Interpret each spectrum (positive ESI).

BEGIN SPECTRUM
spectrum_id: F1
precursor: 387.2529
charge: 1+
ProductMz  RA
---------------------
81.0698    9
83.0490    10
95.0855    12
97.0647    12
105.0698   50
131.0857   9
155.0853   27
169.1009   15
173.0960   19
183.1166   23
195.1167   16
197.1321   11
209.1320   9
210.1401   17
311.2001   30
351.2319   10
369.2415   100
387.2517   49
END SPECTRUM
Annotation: Ion formula C24H35O4+; adduct and structure open. Confidence 1.00. Elutes at 6.4 min.
Fragment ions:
  387.2517 C24H35O4+ precursor
  369.2415 C24H33O3+ loss of H2O
  351.2319 C24H31O2+ loss of 2 H2O
  311.2001 C21H27O2+ loss of C3H8O2
  210.1401 C16H18+•
  209.1320 C16H17+ loss of C8H18O4
  197.1321 C15H17+ loss of C9H18O4
  195.1167 C15H15+ loss of C9H20O4
  183.1166 C14H15+
  173.0960 C12H13O+
  169.1009 C13H13+
  155.0853 C12H11+
  131.0857 C10H11+
  105.0698 C8H9+
  97.0647 C6H9O+
  95.0855 C7H11+
  83.0490 C5H7O+
  81.0698 C6H9+
Ranked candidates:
  30% 12alpha-hydroxy-3-oxochola-4,6-dien-24-oate, CC(CCC(=O)O)C1CCC2C3C=CC4=CC(=O)CCC4(C)C3CC(O)C12C as [M+H]+
  5% 7alpha,12alpha-dihydroxy-3-oxochol-4-en-24-oate, CC(CCC(=O)O)C1CCC2C3C(O)CC4=CC(=O)CCC4(C)C3CC(O)C12C as [M+H-H2O]+
  65% none of these

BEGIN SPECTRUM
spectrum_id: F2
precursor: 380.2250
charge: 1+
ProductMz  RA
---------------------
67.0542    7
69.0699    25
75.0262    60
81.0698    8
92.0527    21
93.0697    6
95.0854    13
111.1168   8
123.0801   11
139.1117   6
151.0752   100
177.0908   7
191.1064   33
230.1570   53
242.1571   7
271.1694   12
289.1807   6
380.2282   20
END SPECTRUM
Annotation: Likely formula C21H33NO3S ([M+H]+, ion C21H34NO3S+). Confidence 0.98. Elutes at 6.4 min.
Fragment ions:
  380.2282 C21H34NO3S+ precursor
  289.1807 C18H25O3+ loss of C3H9NS
  271.1694 C18H23O2+ loss of C3H11NOS
  242.1571 C13H24NOS+ loss of C8H10O2
  230.1570 C12H24NOS+ loss of C9H10O2
  191.1064 C12H15O2+ loss of C9H19NOS
  177.0908 C11H13O2+
  151.0752 C9H11O2+
  139.1117 C9H15O+
  123.0801 C8H11O+
  111.1168 C8H15+
  95.0854 C7H11+
  93.0697 C7H9+
  92.0527 C3H10NS+
  81.0698 C6H9+
  75.0262 C3H7S+
  69.0699 C5H9+
  67.0542 C5H7+
Ranked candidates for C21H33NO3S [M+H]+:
  21% CSCCNC(=O)C(C)CCCC1(C)CCc2cc(O)c(C)c(C)c2O1 (in silico)
  79% none of these

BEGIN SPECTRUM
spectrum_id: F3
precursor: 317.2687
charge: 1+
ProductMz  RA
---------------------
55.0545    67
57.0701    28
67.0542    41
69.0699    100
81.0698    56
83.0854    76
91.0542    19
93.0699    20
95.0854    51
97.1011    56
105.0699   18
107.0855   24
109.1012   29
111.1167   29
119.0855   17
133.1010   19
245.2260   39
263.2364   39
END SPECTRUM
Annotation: Formula C18H36O4, ion [M+H]+. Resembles 9,10-Dihydroxystearic acid (CCCCCCCCC(O)C(O)CCCCCCCC(=O)O) but not peak for peak; possibly an isomer. Shorthand FA 18:0;O2. Chain isomers are possible. Elutes at 6.4 min.
Fragment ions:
  263.2364 C18H31O+ loss of 3 H2O
  109.1012 C8H13+
  97.1011 C7H13+
  95.0854 C7H11+
  83.0854 C6H11+
  81.0698 C6H9+
  69.0699 C5H9+
  67.0542 C5H7+
  57.0701 C4H9+
  55.0545 C4H7+

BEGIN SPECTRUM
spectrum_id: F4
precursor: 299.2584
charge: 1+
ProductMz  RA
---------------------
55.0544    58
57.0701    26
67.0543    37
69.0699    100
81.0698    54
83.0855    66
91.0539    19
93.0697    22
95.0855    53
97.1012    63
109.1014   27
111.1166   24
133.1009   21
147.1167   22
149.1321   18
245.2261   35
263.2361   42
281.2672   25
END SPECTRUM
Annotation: Ion formula C18H35O3+; adduct and structure open. Confidence 1.00. Elutes at 6.5 min.
Fragment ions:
  263.2361 C18H31O+ loss of 2 H2O
  245.2261 C18H29+ loss of 3 H2O
  149.1321 C11H17+ loss of C7H18O3
  147.1167 C11H15+ loss of C7H20O3
  133.1009 C10H13+ loss of C8H22O3
  111.1166 C8H15+ loss of C10H20O3
  109.1014 C8H13+ loss of C10H22O3
  97.1012 C7H13+
  95.0855 C7H11+
  93.0697 C7H9+
  91.0539 C7H7+
  83.0855 C6H11+
  81.0698 C6H9+
  69.0699 C5H9+
  67.0543 C5H7+
  57.0701 C4H9+
  55.0544 C4H7+

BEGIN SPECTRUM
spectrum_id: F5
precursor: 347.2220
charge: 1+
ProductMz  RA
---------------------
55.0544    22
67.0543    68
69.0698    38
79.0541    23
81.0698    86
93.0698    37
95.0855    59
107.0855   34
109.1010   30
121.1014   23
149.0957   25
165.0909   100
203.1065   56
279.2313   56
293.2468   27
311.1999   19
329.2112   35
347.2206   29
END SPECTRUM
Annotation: Ion formula C21H31O4+; adduct and structure open. Confidence 0.99. Elutes at 6.6 min.
Fragment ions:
  347.2206 C21H31O4+ precursor
  329.2112 C21H29O3+ loss of H2O
  311.1999 C21H27O2+ loss of 2 H2O
  203.1065 C13H15O2+ loss of C8H16O2
  165.0909 C10H13O2+ loss of C11H18O2
  149.0957 C10H13O+ loss of C11H18O3
  121.1014 C9H13+
  109.1010 C8H13+
  107.0855 C8H11+
  95.0855 C7H11+
  93.0698 C7H9+
  81.0698 C6H9+
  79.0541 C6H7+
  69.0698 C5H9+
  67.0543 C5H7+
  55.0544 C4H7+

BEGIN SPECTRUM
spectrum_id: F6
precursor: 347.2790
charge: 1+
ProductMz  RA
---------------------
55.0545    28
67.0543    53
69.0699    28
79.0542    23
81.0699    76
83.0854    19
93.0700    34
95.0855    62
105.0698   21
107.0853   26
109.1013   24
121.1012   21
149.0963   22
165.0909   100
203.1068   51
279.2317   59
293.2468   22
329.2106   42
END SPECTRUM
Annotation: Likely formula C19H38O5 ([M+H]+, ion C19H39O5+). Confidence 0.96. Elutes at 6.6 min.
Fragment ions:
  293.2468 C19H33O2+ loss of 3 H2O
  279.2317 C18H31O2+ loss of CH8O3
  165.0909 C10H13O2+ loss of C9H26O3
  149.0963 C10H13O+ loss of C9H26O4
  121.1012 C9H13+
  109.1013 C8H13+
  107.0853 C8H11+
  105.0698 C8H9+
  95.0855 C7H11+
  93.0700 C7H9+
  83.0854 C6H11+
  81.0699 C6H9+
  79.0542 C6H7+
  69.0699 C5H9+
  67.0543 C5H7+
  55.0545 C4H7+
Ranked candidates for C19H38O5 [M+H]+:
  30% methyl (9S,12S,13S)-9,12,13-trihydroxyoctadecanoate, CCCCCC(O)C(O)CCC(O)CCCCCCCC(=O)OC
  5% methyl 9,10,13-trihydroxyoctadecanoate, CCCCCC(O)CCC(O)C(O)CCCCCCCC(=O)OC
  3% methyl 9,10,12-trihydroxyoctadecanoate, CCCCCCC(O)CC(O)C(O)CCCCCCCC(=O)OC
  3% CCCCCC(O)C(O)CC(O)CCCCCCCCC(=O)OC (in silico)
  59% none of these

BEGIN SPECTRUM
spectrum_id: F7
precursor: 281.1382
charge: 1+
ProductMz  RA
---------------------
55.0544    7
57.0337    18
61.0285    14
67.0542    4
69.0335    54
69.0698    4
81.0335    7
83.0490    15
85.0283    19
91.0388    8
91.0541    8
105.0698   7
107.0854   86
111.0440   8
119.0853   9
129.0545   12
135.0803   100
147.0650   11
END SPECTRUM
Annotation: Ion formula C15H21O5+; adduct and structure open. Confidence 1.00. Elutes at 6.6 min.
Fragment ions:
  147.0650 C6H11O4+ loss of C9H10O
  135.0803 C9H11O+ loss of C6H10O4
  129.0545 C6H9O3+ loss of C9H12O2
  119.0853 C9H11+ loss of C6H10O5
  111.0440 C6H7O2+ loss of C9H14O3
  107.0854 C8H11+ loss of C7H10O5
  105.0698 C8H9+ loss of C7H12O5
  91.0541 C7H7+ loss of C8H14O5
  91.0388 C3H7O3+ loss of C12H14O2
  85.0283 C4H5O2+ loss of C11H16O3
  83.0490 C5H7O+ loss of C10H14O4
  81.0335 C5H5O+
  69.0335 C4H5O+
  67.0542 C5H7+
  61.0285 C2H5O2+
  57.0337 C3H5O+
  55.0544 C4H7+
Ranked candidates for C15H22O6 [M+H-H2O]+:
  27% Cc1ccc(C2OC(CO)C(O)C(C(O)CO)O2)cc1C
  9% Cc1ccc(C2OCC(O)C(C(O)C(O)CO)O2)cc1C
  7% Cc1ccc(C2OCC(O)C(C(O)C(O)CO)O2)c(C)c1
  57% none of these

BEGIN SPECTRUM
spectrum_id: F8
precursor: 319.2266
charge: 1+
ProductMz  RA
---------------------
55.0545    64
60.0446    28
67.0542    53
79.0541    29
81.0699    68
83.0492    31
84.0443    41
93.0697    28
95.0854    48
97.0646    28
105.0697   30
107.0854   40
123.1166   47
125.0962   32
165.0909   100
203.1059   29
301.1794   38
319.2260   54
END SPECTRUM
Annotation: Ion formula C20H31O3+; adduct and structure open. Confidence 1.00. Elutes at 6.6 min.
Fragment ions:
  319.2260 C20H31O3+ precursor
  203.1059 C13H15O2+ loss of C7H16O
  165.0909 C10H13O2+ loss of C10H18O
  125.0962 C8H13O+ loss of C12H18O2
  123.1166 C9H15+ loss of C11H16O3
  107.0854 C8H11+
  105.0697 C8H9+
  97.0646 C6H9O+
  95.0854 C7H11+
  93.0697 C7H9+
  83.0492 C5H7O+
  81.0699 C6H9+
  79.0541 C6H7+
  67.0542 C5H7+
  55.0545 C4H7+

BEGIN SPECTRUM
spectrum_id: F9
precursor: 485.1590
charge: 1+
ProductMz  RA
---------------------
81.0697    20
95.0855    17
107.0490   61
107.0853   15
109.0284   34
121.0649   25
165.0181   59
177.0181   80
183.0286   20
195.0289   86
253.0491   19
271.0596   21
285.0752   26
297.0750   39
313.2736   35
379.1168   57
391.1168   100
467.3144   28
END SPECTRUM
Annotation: Likely formula C29H24O7 ([M+H]+, ion C29H25O7+). Likely class: Diarylheptanoids. Confidence 0.99. Elutes at 6.6 min.
Fragment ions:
  391.1168 C23H19O6+ loss of C6H6O
  379.1168 C22H19O6+ loss of C7H6O
  297.0750 C17H13O5+ loss of C12H12O2
  285.0752 C16H13O5+
  271.0596 C15H11O5+
  253.0491 C15H9O4+
  195.0289 C9H7O5+
  183.0286 C8H7O5+
  177.0181 C9H5O4+
  165.0181 C8H5O4+
  121.0649 C8H9O+
  109.0284 C6H5O2+
  107.0853 C8H11+
  107.0490 C7H7O+
  95.0855 C7H11+
  81.0697 C6H9+

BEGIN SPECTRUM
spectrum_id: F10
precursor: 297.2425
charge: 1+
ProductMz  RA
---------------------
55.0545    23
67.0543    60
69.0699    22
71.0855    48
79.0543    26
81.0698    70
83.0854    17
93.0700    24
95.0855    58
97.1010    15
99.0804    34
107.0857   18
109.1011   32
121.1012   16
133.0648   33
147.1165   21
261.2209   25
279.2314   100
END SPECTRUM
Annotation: Ion formula C18H33O3+; adduct and structure open. Confidence 1.00. Elutes at 6.7 min.
Fragment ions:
  279.2314 C18H31O2+ loss of H2O
  261.2209 C18H29O+ loss of 2 H2O
  147.1165 C11H15+ loss of C7H18O3
  133.0648 C9H9O+ loss of C9H24O2
  121.1012 C9H13+ loss of C9H20O3
  109.1011 C8H13+ loss of C10H20O3
  107.0857 C8H11+ loss of C10H22O3
  99.0804 C6H11O+ loss of C12H22O2
  97.1010 C7H13+
  95.0855 C7H11+
  93.0700 C7H9+
  83.0854 C6H11+
  81.0698 C6H9+
  79.0543 C6H7+
  71.0855 C5H11+
  69.0699 C5H9+
  67.0543 C5H7+
  55.0545 C4H7+

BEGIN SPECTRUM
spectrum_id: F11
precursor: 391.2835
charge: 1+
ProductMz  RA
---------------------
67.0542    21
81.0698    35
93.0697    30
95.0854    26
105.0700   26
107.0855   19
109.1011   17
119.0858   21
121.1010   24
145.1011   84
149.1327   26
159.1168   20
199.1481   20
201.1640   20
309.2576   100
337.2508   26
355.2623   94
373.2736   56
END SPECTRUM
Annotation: Ion formula C24H39O4+; adduct and structure open. Confidence 1.00. Elutes at 6.7 min.
Fragment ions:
  373.2736 C24H37O3+ loss of H2O
  355.2623 C24H35O2+ loss of 2 H2O
  309.2576 C23H33+ loss of CH6O4
  201.1640 C15H21+ loss of C9H18O4
  199.1481 C15H19+ loss of C9H20O4
  159.1168 C12H15+
  149.1327 C11H17+
  145.1011 C11H13+
  121.1010 C9H13+
  119.0858 C9H11+
  109.1011 C8H13+
  107.0855 C8H11+
  105.0700 C8H9+
  95.0854 C7H11+
  93.0697 C7H9+
  81.0698 C6H9+
  67.0542 C5H7+

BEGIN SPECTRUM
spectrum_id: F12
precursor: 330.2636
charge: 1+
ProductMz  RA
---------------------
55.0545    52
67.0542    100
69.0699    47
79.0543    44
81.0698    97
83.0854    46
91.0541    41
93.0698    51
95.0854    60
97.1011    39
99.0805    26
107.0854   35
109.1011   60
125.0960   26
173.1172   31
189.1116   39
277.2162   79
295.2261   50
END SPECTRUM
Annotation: Ion formula C18H36NO4+; adduct and structure open. Confidence 1.00. Elutes at 6.7 min.
Fragment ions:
  295.2261 C18H31O3+ loss of H2O + NH3
  277.2162 C18H29O2+ loss of 2 H2O + NH3
  189.1116 C9H17O4+ loss of C9H19N
  173.1172 C9H17O3+ loss of C9H19NO
  125.0960 C8H13O+
  109.1011 C8H13+
  107.0854 C8H11+
  99.0805 C6H11O+
  97.1011 C7H13+
  95.0854 C7H11+
  93.0698 C7H9+
  91.0541 C7H7+
  83.0854 C6H11+
  81.0698 C6H9+
  79.0543 C6H7+
  69.0699 C5H9+
  67.0542 C5H7+
  55.0545 C4H7+

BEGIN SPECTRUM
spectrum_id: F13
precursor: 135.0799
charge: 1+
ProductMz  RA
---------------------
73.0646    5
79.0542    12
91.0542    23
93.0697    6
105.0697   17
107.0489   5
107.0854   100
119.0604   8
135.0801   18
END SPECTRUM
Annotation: Ion formula C9H11O+; adduct and structure open. Confidence 1.00. Elutes at 6.7 min.
Fragment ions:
  135.0801 C9H11O+ precursor
  107.0854 C8H11+ loss of CO
  107.0489 C7H7O+ loss of C2H4
  105.0697 C8H9+ loss of CH2O
  93.0697 C7H9+ loss of C2H2O
  91.0542 C7H7+ loss of C2H4O
  79.0542 C6H7+ loss of C3H4O

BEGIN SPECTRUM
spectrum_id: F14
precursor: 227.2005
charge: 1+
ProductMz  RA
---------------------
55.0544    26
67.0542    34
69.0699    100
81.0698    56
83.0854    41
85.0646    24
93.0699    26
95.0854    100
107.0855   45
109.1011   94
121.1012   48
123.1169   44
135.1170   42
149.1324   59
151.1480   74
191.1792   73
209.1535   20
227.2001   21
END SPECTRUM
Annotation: Likely formula C14H26O2 ([M+H]+, ion C14H27O2+). Confidence 0.94. Elutes at 6.7 min.
Fragment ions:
  227.2001 C14H27O2+ precursor
  191.1792 C14H23+ loss of 2 H2O
  151.1480 C11H19+ loss of C3H8O2
  149.1324 C11H17+ loss of C3H10O2
  123.1169 C9H15+ loss of C5H12O2
  121.1012 C9H13+ loss of C5H14O2
  109.1011 C8H13+ loss of C6H14O2
  107.0855 C8H11+ loss of C6H16O2
  95.0854 C7H11+ loss of C7H16O2
  93.0699 C7H9+ loss of C7H18O2
  85.0646 C5H9O+ loss of C9H18O
  83.0854 C6H11+ loss of C8H16O2
  81.0698 C6H9+ loss of C8H18O2
  69.0699 C5H9+ loss of C9H18O2
  67.0542 C5H7+ loss of C9H20O2
  55.0544 C4H7+ loss of C10H20O2

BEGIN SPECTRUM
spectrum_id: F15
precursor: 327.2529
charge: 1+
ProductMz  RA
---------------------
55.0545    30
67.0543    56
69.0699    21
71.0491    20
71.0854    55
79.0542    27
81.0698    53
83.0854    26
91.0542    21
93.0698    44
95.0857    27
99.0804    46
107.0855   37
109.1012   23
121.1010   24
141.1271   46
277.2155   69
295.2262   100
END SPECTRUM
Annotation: Likely formula C19H34O4 ([M+H]+, ion C19H35O4+). Confidence 0.99. Elutes at 6.7 min.
Fragment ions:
  295.2262 C18H31O3+ loss of CH4O
  277.2155 C18H29O2+ loss of CH6O2
  141.1271 C9H17O+ loss of C10H18O3
  121.1010 C9H13+
  109.1012 C8H13+
  107.0855 C8H11+
  99.0804 C6H11O+
  95.0857 C7H11+
  93.0698 C7H9+
  91.0542 C7H7+
  83.0854 C6H11+
  81.0698 C6H9+
  79.0542 C6H7+
  71.0854 C5H11+
  71.0491 C4H7O+
  69.0699 C5H9+
  67.0543 C5H7+
  55.0545 C4H7+
Ranked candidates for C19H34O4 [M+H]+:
  12% CCCCCC(=O)CCCC(=O)CCCCCCCC(=O)OC (in silico)
  88% none of these

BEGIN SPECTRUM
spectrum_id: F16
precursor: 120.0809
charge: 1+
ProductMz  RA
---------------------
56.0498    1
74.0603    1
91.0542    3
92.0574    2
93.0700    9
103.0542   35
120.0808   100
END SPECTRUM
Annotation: Ion formula C8H10N+; adduct and structure open. May be an in-source fragment. Confidence 1.00. Elutes at 6.7 min.
Fragment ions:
  120.0808 C8H10N+ precursor
  103.0542 C8H7+ loss of NH3
  93.0700 C7H9+ loss of HCN
  91.0542 C7H7+ loss of CH3N

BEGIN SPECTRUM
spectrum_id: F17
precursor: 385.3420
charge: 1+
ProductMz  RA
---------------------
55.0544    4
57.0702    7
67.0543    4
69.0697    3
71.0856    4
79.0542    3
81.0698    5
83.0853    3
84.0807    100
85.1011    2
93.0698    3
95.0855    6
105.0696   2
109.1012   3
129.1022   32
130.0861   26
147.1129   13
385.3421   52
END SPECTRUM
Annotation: Lys-C16:0, C22H44N2O3, [M+H]+, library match (level 2). SMILES C(CCCCCC)CCCCCCCCC(=O)NC(CCCCN)C(=O)O Alternative with the same formula: CCCCCCCCCCCCCCCC(=O)NCCCCC(N)C(=O)O. Elutes at 6.8 min.
Fragment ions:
  385.3421 C22H45N2O3+ precursor
  147.1129 C6H15N2O2+
  130.0861 C6H12NO2+
  129.1022 C6H13N2O+
  109.1012 C8H13+
  95.0855 C7H11+
  85.1011 C6H13+
  84.0807 C5H10N+
  83.0853 C6H11+
  81.0698 C6H9+
  71.0856 C5H11+
  69.0697 C5H9+
  67.0543 C5H7+
  57.0702 C4H9+

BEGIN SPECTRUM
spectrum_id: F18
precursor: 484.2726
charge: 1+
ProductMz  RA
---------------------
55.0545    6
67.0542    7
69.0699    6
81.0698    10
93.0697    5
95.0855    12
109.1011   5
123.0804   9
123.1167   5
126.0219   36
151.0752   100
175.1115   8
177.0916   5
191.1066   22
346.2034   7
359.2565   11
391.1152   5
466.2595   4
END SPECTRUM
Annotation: Ion formula C25H42NO6S+; adduct and structure open. Confidence 1.00. Elutes at 6.8 min.
Fragment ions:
  359.2565 C23H35O3+ loss of C2H7NO3S
  346.2034 C17H32NO4S+ loss of C8H10O2
  191.1066 C12H15O2+
  177.0916 C11H13O2+
  175.1115 C12H15O+
  151.0752 C9H11O2+
  126.0219 C2H8NO3S+
  123.1167 C9H15+
  123.0804 C8H11O+
  109.1011 C8H13+
  95.0855 C7H11+
  93.0697 C7H9+
  81.0698 C6H9+
  69.0699 C5H9+
  67.0542 C5H7+
  55.0545 C4H7+

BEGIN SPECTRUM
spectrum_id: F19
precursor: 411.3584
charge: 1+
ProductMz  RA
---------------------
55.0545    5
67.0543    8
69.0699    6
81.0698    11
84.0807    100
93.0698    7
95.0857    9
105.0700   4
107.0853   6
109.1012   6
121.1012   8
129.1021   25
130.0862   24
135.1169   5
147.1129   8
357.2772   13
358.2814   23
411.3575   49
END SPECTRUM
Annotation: Likely formula C24H46N2O3 ([M+H]+, ion C24H47N2O3+). Confidence 0.93. Elutes at 6.9 min.
Fragment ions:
  411.3575 C24H47N2O3+ precursor
  147.1129 C6H15N2O2+
  135.1169 C10H15+
  130.0862 C6H12NO2+
  129.1021 C6H13N2O+
  121.1012 C9H13+
  109.1012 C8H13+
  107.0853 C8H11+
  105.0700 C8H9+
  95.0857 C7H11+
  93.0698 C7H9+
  84.0807 C5H10N+
  81.0698 C6H9+
  69.0699 C5H9+
  67.0543 C5H7+
  55.0545 C4H7+

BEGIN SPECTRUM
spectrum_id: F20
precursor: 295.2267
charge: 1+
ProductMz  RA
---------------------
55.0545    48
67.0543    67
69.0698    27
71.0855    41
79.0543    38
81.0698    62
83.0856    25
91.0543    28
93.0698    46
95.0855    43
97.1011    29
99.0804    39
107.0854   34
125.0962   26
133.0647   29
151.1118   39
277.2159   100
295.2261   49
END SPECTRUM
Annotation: Ion formula C18H31O3+; adduct and structure open. Confidence 1.00. Elutes at 6.9 min.
Fragment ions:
  295.2261 C18H31O3+ precursor
  277.2159 C18H29O2+ loss of H2O
  151.1118 C10H15O+ loss of C8H16O2
  133.0647 C9H9O+ loss of C9H22O2
  125.0962 C8H13O+ loss of C10H18O2
  107.0854 C8H11+ loss of C10H20O3
  99.0804 C6H11O+ loss of C12H20O2
  97.1011 C7H13+ loss of C11H18O3
  95.0855 C7H11+
  93.0698 C7H9+
  91.0543 C7H7+
  83.0856 C6H11+
  81.0698 C6H9+
  79.0543 C6H7+
  71.0855 C5H11+
  69.0698 C5H9+
  67.0543 C5H7+
  55.0545 C4H7+

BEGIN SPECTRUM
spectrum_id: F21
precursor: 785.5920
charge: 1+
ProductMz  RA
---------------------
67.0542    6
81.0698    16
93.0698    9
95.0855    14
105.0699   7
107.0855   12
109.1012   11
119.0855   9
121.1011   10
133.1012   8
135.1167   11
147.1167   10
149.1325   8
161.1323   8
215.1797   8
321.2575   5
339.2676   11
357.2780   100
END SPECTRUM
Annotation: Ion formula C48H81O8+; adduct and structure open. Confidence 1.00. Elutes at 7.0 min.
Fragment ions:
  357.2780 C24H37O2+
  339.2676 C24H35O+
  321.2575 C24H33+
  215.1797 C16H23+
  161.1323 C12H17+
  149.1325 C11H17+
  147.1167 C11H15+
  135.1167 C10H15+
  133.1012 C10H13+
  121.1011 C9H13+
  119.0855 C9H11+
  109.1012 C8H13+
  107.0855 C8H11+
  105.0699 C8H9+
  95.0855 C7H11+
  93.0698 C7H9+
  81.0698 C6H9+
  67.0542 C5H7+
Ranked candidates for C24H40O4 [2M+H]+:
  30% Deoxycholic acid, CC(CCC(=O)O)C1CCC2C3CCC4CC(O)CCC4(C)C3CC(O)C12C
  4% ChenoDeoxyCholic acid, CC(CCC(=O)O)C1CCC2C3C(O)CC4CC(O)CCC4(C)C3CCC12C
  66% none of these

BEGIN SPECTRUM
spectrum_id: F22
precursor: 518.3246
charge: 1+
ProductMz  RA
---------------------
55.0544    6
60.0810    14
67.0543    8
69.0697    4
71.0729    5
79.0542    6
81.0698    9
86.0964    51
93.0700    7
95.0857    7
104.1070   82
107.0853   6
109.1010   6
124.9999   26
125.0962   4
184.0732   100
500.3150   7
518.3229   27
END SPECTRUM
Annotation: LPC 18:3, C26H48NO7P, [M+H]+; lysophosphatidylcholine by its class-specific fragments. Elutes at 7.0 min.
Fragment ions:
  518.3229 C26H49NO7P+ precursor
  500.3150 C26H47NO6P+ loss of H2O
  184.0732 C5H15NO4P+
  124.9999 C2H6O4P+
  109.1010 C8H13+
  107.0853 C8H11+
  104.1070 C5H14NO+
  95.0857 C7H11+
  93.0700 C7H9+
  86.0964 C5H12N+
  81.0698 C6H9+
  79.0542 C6H7+
  69.0697 C5H9+
  67.0543 C5H7+
  60.0810 C3H10N+
  55.0544 C4H7+

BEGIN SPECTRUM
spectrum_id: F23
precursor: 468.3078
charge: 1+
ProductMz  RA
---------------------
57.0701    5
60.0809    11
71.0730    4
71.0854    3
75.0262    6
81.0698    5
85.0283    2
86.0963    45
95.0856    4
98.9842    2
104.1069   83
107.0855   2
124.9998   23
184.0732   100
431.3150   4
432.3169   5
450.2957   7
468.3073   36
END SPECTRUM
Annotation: Level 3: LPC 14:0 | C22H46NO7P | [M+H]+. Elutes at 7.0 min.
Fragment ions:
  468.3073 C22H47NO7P+ precursor
  184.0732 C5H15NO4P+
  124.9998 C2H6O4P+
  104.1069 C5H14NO+
  95.0856 C7H11+
  86.0963 C5H12N+
  81.0698 C6H9+
  60.0809 C3H10N+
  57.0701 C4H9+

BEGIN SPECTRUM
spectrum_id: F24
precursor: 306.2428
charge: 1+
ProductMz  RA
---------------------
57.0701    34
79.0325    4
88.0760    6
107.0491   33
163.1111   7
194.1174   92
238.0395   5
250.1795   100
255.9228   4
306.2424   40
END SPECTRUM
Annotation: Ion formula C19H32NO2+; adduct and structure open. Confidence 1.00. Elutes at 7.1 min.
Fragment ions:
  306.2424 C19H32NO2+ precursor
  250.1795 C15H24NO2+ loss of C4H8
  194.1174 C11H16NO2+ loss of C8H16
  163.1111 C11H15O+ loss of C8H17NO
  107.0491 C7H7O+ loss of C12H25NO
  88.0760 C4H10NO+
  57.0701 C4H9+

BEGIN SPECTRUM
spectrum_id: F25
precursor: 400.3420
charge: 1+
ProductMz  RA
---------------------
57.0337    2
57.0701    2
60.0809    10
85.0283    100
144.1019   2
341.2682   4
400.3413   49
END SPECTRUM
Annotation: Ion formula C23H46NO4+; adduct and structure open. Confidence 1.00. Elutes at 7.1 min.
Fragment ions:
  400.3413 C23H46NO4+ precursor
  85.0283 C4H5O2+
  60.0809 C3H10N+

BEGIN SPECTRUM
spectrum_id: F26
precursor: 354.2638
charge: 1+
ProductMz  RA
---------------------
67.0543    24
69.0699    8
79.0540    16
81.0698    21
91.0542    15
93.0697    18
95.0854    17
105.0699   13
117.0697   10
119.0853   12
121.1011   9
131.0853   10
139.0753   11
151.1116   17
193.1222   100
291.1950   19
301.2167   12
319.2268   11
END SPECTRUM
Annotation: Ion formula C20H36NO4+; adduct and structure open. Confidence 1.00. Elutes at 7.2 min.
Fragment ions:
  319.2268 C20H31O3+ loss of H2O + NH3
  301.2167 C20H29O2+ loss of 2 H2O + NH3
  291.1950 C18H27O3+ loss of C2H9NO
  193.1222 C12H17O2+ loss of C8H19NO2
  151.1116 C10H15O+
  139.0753 C8H11O2+
  131.0853 C10H11+
  121.1011 C9H13+
  119.0853 C9H11+
  117.0697 C9H9+
  105.0699 C8H9+
  95.0854 C7H11+
  93.0697 C7H9+
  91.0542 C7H7+
  81.0698 C6H9+
  79.0540 C6H7+
  69.0699 C5H9+
  67.0543 C5H7+

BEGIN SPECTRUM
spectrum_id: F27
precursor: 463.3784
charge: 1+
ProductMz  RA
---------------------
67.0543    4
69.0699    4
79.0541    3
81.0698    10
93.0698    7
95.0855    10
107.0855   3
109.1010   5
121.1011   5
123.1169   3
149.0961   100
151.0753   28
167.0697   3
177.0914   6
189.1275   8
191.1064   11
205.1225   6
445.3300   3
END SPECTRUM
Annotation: Likely formula C29H50O4 ([M+H]+, ion C29H51O4+). Confidence 0.92. Elutes at 7.2 min.
Fragment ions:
  205.1225 C13H17O2+
  191.1064 C12H15O2+
  189.1275 C13H17O+
  177.0914 C11H13O2+
  151.0753 C9H11O2+
  149.0961 C10H13O+
  121.1011 C9H13+
  109.1010 C8H13+
  95.0855 C7H11+
  93.0698 C7H9+
  81.0698 C6H9+
  69.0699 C5H9+
  67.0543 C5H7+
Ranked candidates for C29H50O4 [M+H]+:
  6% CC1=C(C)C(=O)C(CCC(C)(O)CCCC(C)CCCC(C)CCCC(C)CO)=C(C)C1=O
  4% Cc1c(C)c2c(c(C)c1O)CCC(C)(CCCC(C)CC(O)CC(C)CCCC(C)(C)O)O2
  4% Cc1cc(C)c2c(c1C)OC(C)(CCCC(C)CCCC(C)(O)CCC(O)C(C)(C)O)CC2 (in silico)
  4% Cc1c(C)c2c(c(C)c1O)CCC(C)(CCCC(C)CCCC(C)(O)CCCC(C)(C)O)O2
  82% none of these

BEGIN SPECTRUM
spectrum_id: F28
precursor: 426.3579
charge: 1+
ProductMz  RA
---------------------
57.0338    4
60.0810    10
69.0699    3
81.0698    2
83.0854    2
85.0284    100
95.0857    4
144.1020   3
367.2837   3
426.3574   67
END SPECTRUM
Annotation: Ion formula C25H48NO4+; adduct and structure open. Confidence 1.00. Elutes at 7.2 min.
Fragment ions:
  426.3574 C25H48NO4+ precursor
  85.0284 C4H5O2+
  60.0810 C3H10N+

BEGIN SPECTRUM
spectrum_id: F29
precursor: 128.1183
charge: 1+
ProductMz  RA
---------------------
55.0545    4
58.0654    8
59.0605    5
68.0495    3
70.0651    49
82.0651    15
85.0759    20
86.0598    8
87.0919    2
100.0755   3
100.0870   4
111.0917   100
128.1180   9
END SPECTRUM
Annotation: Likely formula C6H13N3 ([M+H]+, ion C6H14N3+). Confidence 0.91. Elutes at 7.2 min.
Fragment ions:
  128.1180 C6H14N3+ precursor
  111.0917 C6H11N2+ loss of NH3
  85.0759 C4H9N2+ loss of C2H5N
  82.0651 C5H8N+ loss of CH6N2
  70.0651 C4H8N+ loss of C2H6N2
  59.0605 C2H7N2+ loss of C4H7N
  58.0654 C3H8N+ loss of C3H6N2
  55.0545 C4H7+ loss of C2H7N3
Ranked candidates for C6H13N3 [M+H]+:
  23% 2-(2-methyl-4,5-dihydroimidazol-1-yl)ethanamine, CC1=NCCN1CCN
  6% (2-methyl-1,4,5,6-tetrahydropyrimidin-6-yl)methanamine, CC1=NCCC(CN)N1
  4% 2,6-dimethyl-1,4,5,6-tetrahydropyrimidin-4-amine, CC1=NC(N)CC(C)N1
  67% none of these

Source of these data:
Source: Mus musculus
Instrument: Q Exactive
Dataset: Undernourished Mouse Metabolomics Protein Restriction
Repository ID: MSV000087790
